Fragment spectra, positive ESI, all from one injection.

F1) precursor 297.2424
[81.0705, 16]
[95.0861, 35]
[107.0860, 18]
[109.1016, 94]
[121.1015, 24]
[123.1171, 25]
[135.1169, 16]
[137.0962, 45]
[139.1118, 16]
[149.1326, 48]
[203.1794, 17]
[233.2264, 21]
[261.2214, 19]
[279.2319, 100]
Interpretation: Likely formula C18H32O3 ([M+H]+, ion C18H33O3+). Estimated probability 0.76. RT 10.2 min.
Assigned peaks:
m/z 81.0705 C6H9+
m/z 95.0861 C7H11+
m/z 107.0860 C8H11+
m/z 109.1016 C8H13+
m/z 121.1015 C9H13+
m/z 123.1171 C9H15+
m/z 135.1169 C10H15+
m/z 137.0962 C9H13O+
m/z 139.1118 C9H15O+
m/z 149.1326 C11H17+
m/z 203.1794 C15H23+
m/z 233.2264 C17H29+
m/z 261.2214 C18H29O+
m/z 279.2319 C18H31O2+

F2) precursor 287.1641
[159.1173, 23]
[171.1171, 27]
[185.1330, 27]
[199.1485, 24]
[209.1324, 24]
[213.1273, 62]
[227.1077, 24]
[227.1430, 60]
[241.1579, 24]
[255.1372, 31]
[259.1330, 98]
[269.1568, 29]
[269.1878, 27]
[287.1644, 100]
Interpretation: The ion is C18H23O3+. Estimated probability 0.99. RT 10.2 min.
Assigned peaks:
m/z 159.1173 C12H15+
m/z 171.1171 C13H15+
m/z 185.1330 C14H17+
m/z 199.1485 C15H19+
m/z 209.1324 C16H17+
m/z 213.1273 C15H17O+
m/z 227.1077 C15H15O2+
m/z 227.1430 C16H19O+
m/z 259.1330 C16H19O3+
m/z 287.1644 C18H23O3+ precursor

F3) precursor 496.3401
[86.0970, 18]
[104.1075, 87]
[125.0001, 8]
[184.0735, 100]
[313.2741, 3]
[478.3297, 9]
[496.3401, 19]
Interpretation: [M+H]+ of LPC 16:0, C24H50NO7P (rule-based lipid annotation). RT 10.2 min.
Assigned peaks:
m/z 86.0970 C5H12N+
m/z 104.1075 C5H14NO+
m/z 125.0001 C2H6O4P+
m/z 184.0735 C5H15NO4P+
m/z 478.3297 C24H49NO6P+
m/z 496.3401 C24H51NO7P+ precursor

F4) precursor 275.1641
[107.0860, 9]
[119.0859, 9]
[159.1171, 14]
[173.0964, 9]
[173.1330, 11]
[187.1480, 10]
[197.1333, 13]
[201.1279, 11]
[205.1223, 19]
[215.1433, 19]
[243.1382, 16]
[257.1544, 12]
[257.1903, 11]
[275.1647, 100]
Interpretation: The ion is C17H23O3+. Estimated probability 1.00. RT 10.3 min.
Assigned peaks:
m/z 107.0860 C8H11+
m/z 119.0859 C9H11+
m/z 159.1171 C12H15+
m/z 173.0964 C12H13O+
m/z 173.1330 C13H17+
m/z 187.1480 C14H19+
m/z 197.1333 C15H17+
m/z 201.1279 C14H17O+
m/z 205.1223 C13H17O2+
m/z 215.1433 C15H19O+
m/z 243.1382 C16H19O2+
m/z 257.1544 C17H21O2+
m/z 275.1647 C17H23O3+ precursor

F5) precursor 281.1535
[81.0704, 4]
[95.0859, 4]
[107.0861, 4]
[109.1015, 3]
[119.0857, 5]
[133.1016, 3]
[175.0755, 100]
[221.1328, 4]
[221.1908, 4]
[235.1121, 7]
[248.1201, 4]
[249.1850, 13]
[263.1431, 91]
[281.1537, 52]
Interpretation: The ion is C19H21O2+. Estimated probability 0.99. RT 10.3 min.
Assigned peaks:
m/z 81.0704 C6H9+
m/z 95.0859 C7H11+
m/z 119.0857 C9H11+
m/z 175.0755 C11H11O2+
m/z 221.1328 C17H17+
m/z 235.1121 C17H15O+
m/z 263.1431 C19H19O+
m/z 281.1537 C19H21O2+ precursor

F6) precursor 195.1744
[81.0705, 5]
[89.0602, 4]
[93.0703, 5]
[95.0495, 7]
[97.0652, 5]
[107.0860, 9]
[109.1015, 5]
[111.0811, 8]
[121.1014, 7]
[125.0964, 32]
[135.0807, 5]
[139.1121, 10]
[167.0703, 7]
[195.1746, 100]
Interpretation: Likely formula C13H22O ([M+H]+, ion C13H23O+). Estimated probability 0.95. RT 10.3 min.
Assigned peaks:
m/z 81.0705 C6H9+
m/z 93.0703 C7H9+
m/z 95.0495 C6H7O+
m/z 97.0652 C6H9O+
m/z 107.0860 C8H11+
m/z 109.1015 C8H13+
m/z 111.0811 C7H11O+
m/z 121.1014 C9H13+
m/z 125.0964 C8H13O+
m/z 139.1121 C9H15O+
m/z 195.1746 C13H23O+ precursor

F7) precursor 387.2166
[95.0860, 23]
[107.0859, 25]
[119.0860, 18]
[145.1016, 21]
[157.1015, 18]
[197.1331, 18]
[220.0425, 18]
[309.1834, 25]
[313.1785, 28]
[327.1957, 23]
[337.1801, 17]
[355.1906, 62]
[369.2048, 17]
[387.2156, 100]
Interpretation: The ion is C23H31O5+. Estimated probability 1.00. RT 10.3 min.
Assigned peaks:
m/z 95.0860 C7H11+
m/z 107.0859 C8H11+
m/z 119.0860 C9H11+
m/z 145.1016 C11H13+
m/z 157.1015 C12H13+
m/z 197.1331 C15H17+
m/z 327.1957 C21H27O3+
m/z 337.1801 C22H25O3+
m/z 355.1906 C22H27O4+
m/z 387.2156 C23H31O5+ precursor

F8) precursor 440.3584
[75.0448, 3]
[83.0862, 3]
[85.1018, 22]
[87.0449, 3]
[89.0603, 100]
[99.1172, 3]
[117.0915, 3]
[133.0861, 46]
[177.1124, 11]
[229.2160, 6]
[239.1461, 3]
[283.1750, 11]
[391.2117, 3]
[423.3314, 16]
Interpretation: Likely formula C22H46O7 ([M+NH4]+, ion C22H50NO7+). Estimated probability 0.99. RT 10.3 min.
Assigned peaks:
m/z 85.1018 C6H13+
m/z 89.0603 C4H9O2+
m/z 133.0861 C6H13O3+
m/z 177.1124 C8H17O4+
m/z 229.2160 C14H29O2+
m/z 283.1750 C12H27O7+
m/z 423.3314 C22H47O7+
Candidates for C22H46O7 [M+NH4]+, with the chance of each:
CCCCCCCCCCOCCOCCOCCOCCOCCOCCO 44%
CC(C)CCCCCCCOCCOCCOCCOCCOCCOCCO 5%
something else 51%

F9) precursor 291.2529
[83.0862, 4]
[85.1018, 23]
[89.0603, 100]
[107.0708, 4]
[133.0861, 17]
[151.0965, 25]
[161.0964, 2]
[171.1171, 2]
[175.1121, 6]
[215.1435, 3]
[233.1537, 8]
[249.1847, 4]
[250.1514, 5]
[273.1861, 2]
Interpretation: Likely formula C16H34O4 ([M+H]+, ion C16H35O4+). Estimated probability 0.96. RT 10.3 min.
Assigned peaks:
m/z 85.1018 C6H13+
m/z 151.0965 C6H15O4+
Candidates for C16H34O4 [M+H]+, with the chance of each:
2-[2-(2-decoxyethoxy)ethoxy]ethanol, CCCCCCCCCCOCCOCCOCCO 30%
2-[2-[2-(8-methylnonoxy)ethoxy]ethoxy]ethanol, CC(C)CCCCCCCOCCOCCOCCO 16%
2-[2-[2-(7-methylnonoxy)ethoxy]ethoxy]ethanol, CCC(C)CCCCCCOCCOCCOCCO 6%
2-[2-[2-(3-methylnonoxy)ethoxy]ethoxy]ethanol, CCCCCCC(C)CCOCCOCCOCCO 6%
something else 42%

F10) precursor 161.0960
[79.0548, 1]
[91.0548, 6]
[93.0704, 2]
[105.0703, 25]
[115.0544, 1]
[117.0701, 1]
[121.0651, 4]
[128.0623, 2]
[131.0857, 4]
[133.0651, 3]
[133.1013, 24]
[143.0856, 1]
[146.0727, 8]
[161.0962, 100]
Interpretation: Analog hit: 4-Phenyl-3-buten-2-one | CC(=O)C=Cc1ccccc1 | [M+H]+ | delta +14.0157 | +CH2. That gives C11H12O ([M+H]+). Probably one more CH2 (methylated form or homolog); the site is not known. The scaffold is a hypothesis. RT 10.3 min.
Assigned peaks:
m/z 79.0548 C6H7+
m/z 91.0548 C7H7+
m/z 93.0704 C7H9+
m/z 105.0703 C8H9+
m/z 115.0544 C9H7+
m/z 117.0701 C9H9+
m/z 121.0651 C8H9O+
m/z 131.0857 C10H11+
m/z 133.1013 C10H13+
m/z 143.0856 C11H11+
m/z 146.0727 C10H10O+•
m/z 161.0962 C11H13O+ precursor

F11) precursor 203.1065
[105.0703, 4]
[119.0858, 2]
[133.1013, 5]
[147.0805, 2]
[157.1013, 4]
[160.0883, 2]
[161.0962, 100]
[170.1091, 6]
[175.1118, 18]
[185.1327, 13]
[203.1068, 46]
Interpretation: The ion is C13H15O2+. Estimated probability 1.00. RT 10.3 min.
Assigned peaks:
m/z 133.1013 C10H13+
m/z 157.1013 C12H13+
m/z 161.0962 C11H13O+
m/z 175.1118 C12H15O+
m/z 203.1068 C13H15O2+ precursor

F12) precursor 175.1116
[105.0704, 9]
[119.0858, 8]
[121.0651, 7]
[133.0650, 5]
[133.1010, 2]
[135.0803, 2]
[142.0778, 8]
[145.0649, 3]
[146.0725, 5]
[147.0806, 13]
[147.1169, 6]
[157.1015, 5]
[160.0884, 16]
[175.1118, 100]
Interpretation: The ion is C12H15O+. Estimated probability 1.00. RT 10.3 min.
Assigned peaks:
m/z 105.0704 C8H9+
m/z 119.0858 C9H11+
m/z 121.0651 C8H9O+
m/z 133.0650 C9H9O+
m/z 133.1010 C10H13+
m/z 135.0803 C9H11O+
m/z 142.0778 C11H10+•
m/z 145.0649 C10H9O+
m/z 146.0725 C10H10O+•
m/z 147.0806 C10H11O+
m/z 147.1169 C11H15+
m/z 157.1015 C12H13+
m/z 160.0884 C11H12O+•
m/z 175.1118 C12H15O+ precursor

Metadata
Source given for the study: environmental samples
Instrument: Q Exactive
Preparation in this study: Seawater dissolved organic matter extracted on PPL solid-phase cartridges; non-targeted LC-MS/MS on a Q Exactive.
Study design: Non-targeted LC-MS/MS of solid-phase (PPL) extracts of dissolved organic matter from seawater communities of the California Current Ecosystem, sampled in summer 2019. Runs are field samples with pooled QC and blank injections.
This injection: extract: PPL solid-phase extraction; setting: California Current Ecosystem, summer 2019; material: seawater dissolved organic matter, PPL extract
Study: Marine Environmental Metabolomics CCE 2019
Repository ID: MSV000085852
